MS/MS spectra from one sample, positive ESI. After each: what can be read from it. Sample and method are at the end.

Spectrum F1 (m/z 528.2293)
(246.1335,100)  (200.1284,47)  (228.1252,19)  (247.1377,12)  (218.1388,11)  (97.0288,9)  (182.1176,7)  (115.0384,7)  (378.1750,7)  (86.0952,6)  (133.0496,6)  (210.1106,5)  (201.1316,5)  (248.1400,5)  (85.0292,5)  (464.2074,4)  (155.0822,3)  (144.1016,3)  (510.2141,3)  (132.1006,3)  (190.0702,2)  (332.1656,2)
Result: Ion formula C21H38NO14+; adduct and structure open. Confidence 0.97. RT 0.9 min.
Annotated peaks: m/z 85.0292 C4H5O2+; m/z 97.0288 C5H5O2+; m/z 115.0384 C5H7O3+; m/z 133.0496 C5H9O4+; m/z 182.1176 C10H16NO2+; m/z 200.1284 C10H18NO3+; m/z 218.1388 C10H20NO4+; m/z 246.1335 C11H20NO5+; m/z 378.1750 C16H28NO9+

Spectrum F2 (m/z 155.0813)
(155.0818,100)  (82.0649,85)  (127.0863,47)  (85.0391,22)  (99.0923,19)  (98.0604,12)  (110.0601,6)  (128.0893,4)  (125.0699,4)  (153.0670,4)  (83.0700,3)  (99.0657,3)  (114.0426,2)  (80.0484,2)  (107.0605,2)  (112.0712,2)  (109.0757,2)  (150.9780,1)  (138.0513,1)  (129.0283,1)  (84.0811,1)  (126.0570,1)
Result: Ion formula C7H11N2O2+; adduct and structure open. Class: Carboxylic acids and derivatives. Confidence 1.00. RT 0.9 min.
Annotated peaks: m/z 82.0649 C5H8N+ loss of C2H3NO2; m/z 85.0391 C3H5N2O+ loss of C4H6O; m/z 98.0604 C5H8NO+ loss of C2H3NO; m/z 99.0923 C5H11N2+ loss of C2O2; m/z 110.0601 C6H8NO+ loss of CH3NO; m/z 125.0699 C6H9N2O+ loss of CH2O; m/z 127.0863 C6H11N2O+ loss of CO; m/z 155.0818 C7H11N2O2+ (precursor)

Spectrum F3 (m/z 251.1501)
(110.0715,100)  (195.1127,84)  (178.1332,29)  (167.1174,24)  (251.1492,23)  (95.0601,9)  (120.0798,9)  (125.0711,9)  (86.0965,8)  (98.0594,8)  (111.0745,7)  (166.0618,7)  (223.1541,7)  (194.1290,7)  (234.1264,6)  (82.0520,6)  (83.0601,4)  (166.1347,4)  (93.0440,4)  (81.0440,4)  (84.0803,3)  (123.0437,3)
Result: Ion C12H19N4O2+, likely [M+H]+ of C12H18N4O2; structure open. Class: Carboxylic acids and derivatives. Confidence 0.84. RT 0.9 min.
Possible structures for C12H18N4O2 [M+H]+ (probability): Cyclo(histidyl-leucyl), CC(C)CC1NC(=O)C(Cc2cnc[nH]2)NC1=O, p=0.37; none of these, p=0.63
Annotated peaks: m/z 83.0601 C4H7N2+; m/z 86.0965 C5H12N+; m/z 95.0601 C5H7N2+; m/z 98.0594 C5H8NO+; m/z 110.0715 C5H8N3+; m/z 120.0798 C8H10N+; m/z 125.0711 C6H9N2O+; m/z 166.0618 C7H8N3O2+ loss of C5H11N; m/z 167.1174 C9H15N2O+ loss of C3H4N2O; m/z 178.1332 C10H16N3+ loss of C2H3NO2; m/z 194.1290 C10H16N3O+ loss of C2H3NO; m/z 195.1127 C10H15N2O2+ loss of C2H4N2; m/z 223.1541 C11H19N4O+ loss of CO; m/z 251.1492 C12H19N4O2+ (precursor)

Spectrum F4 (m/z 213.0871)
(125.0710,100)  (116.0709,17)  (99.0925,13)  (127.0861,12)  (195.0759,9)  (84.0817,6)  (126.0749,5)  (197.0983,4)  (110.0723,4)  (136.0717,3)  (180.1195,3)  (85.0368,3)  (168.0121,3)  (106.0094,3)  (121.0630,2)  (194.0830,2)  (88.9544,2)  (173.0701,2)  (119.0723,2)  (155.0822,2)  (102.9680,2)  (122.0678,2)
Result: Ion formula C9H13N2O4+; adduct and structure open. Class: Carboxylic acids and derivatives. Confidence 0.99. RT 1.0 min.
Annotated peaks: m/z 84.0817 C5H10N+; m/z 99.0925 C5H11N2+; m/z 116.0709 C5H10NO2+ loss of C4H3NO2; m/z 125.0710 C6H9N2O+ loss of C3H4O3; m/z 127.0861 C6H11N2O+ loss of C3H2O3; m/z 195.0759 C9H11N2O3+ loss of H2O

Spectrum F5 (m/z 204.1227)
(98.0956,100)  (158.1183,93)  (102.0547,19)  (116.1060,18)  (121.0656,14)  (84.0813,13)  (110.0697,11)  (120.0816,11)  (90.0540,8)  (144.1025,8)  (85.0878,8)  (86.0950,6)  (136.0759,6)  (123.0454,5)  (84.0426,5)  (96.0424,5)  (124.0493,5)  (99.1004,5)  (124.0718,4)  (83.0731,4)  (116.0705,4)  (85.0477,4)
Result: Ion formula C9H18NO4+; adduct and structure open. Confidence 1.00. RT 1.0 min.
Annotated peaks: m/z 84.0813 C5H10N+; m/z 90.0540 C3H8NO2+; m/z 98.0956 C6H12N+; m/z 102.0547 C4H8NO2+; m/z 116.0705 C5H10NO2+ loss of C4H8O2; m/z 116.1060 C6H14NO+ loss of C3H4O3; m/z 120.0816 C8H10N+ loss of CH8O4; m/z 121.0656 C8H9O+ loss of CH9NO3; m/z 136.0759 C8H10NO+ loss of CH8O3; m/z 144.1025 C7H14NO2+ loss of C2H4O2; m/z 158.1183 C8H16NO2+ loss of CH2O2

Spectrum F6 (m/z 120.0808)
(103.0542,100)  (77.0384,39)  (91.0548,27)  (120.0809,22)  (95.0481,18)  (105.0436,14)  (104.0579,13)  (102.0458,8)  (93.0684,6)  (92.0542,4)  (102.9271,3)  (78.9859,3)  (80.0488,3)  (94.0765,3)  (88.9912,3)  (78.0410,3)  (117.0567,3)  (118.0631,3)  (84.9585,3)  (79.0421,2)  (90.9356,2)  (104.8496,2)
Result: Ion formula C8H10N+; adduct and structure open. Confidence 1.00. RT 1.1 min.
Annotated peaks: m/z 77.0384 C6H5+ loss of C2H5N; m/z 91.0548 C7H7+ loss of CH3N; m/z 103.0542 C8H7+ loss of NH3; m/z 120.0809 C8H10N+ (precursor)

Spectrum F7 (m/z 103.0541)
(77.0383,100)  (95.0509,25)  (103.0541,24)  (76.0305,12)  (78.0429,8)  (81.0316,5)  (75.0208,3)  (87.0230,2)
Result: Ion formula C8H7+; adduct and structure open. Confidence 0.99. RT 1.1 min.
Annotated peaks: m/z 76.0305 C6H4+•; m/z 77.0383 C6H5+ loss of C2H2; m/z 103.0541 C8H7+ (precursor)

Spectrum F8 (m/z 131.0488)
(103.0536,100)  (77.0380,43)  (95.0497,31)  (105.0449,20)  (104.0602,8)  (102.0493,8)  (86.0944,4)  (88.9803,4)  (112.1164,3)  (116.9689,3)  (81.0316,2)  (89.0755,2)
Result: Ion formula C9H7O+; adduct and structure open. Confidence 1.00. RT 1.1 min.
Annotated peaks: m/z 77.0380 C6H5+ loss of C3H2O; m/z 103.0536 C8H7+ loss of CO

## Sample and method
Organism or sample type: Pseudopropionibacterium propionicum
MS platform: maXis
Preparation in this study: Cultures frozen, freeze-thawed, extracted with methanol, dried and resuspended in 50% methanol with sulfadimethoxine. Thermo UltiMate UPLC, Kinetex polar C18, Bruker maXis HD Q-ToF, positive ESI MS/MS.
Study design: Human-associated bacterial isolates (about 200 strains) were cultured anaerobically in two media containing bile salts, with uninoculated media controls and extraction blanks. The study asks which conjugated bile acids the bacteria produce.
Sample metadata: medium: fecal culture medium with bile salts; time: 72 h anaerobic incubation; material: bacterial culture; method: polar C18 reverse phase, positive ESI, maXis Q-ToF; extract: methanol; strain: Propionibacterium propionicum F0230
Dataset: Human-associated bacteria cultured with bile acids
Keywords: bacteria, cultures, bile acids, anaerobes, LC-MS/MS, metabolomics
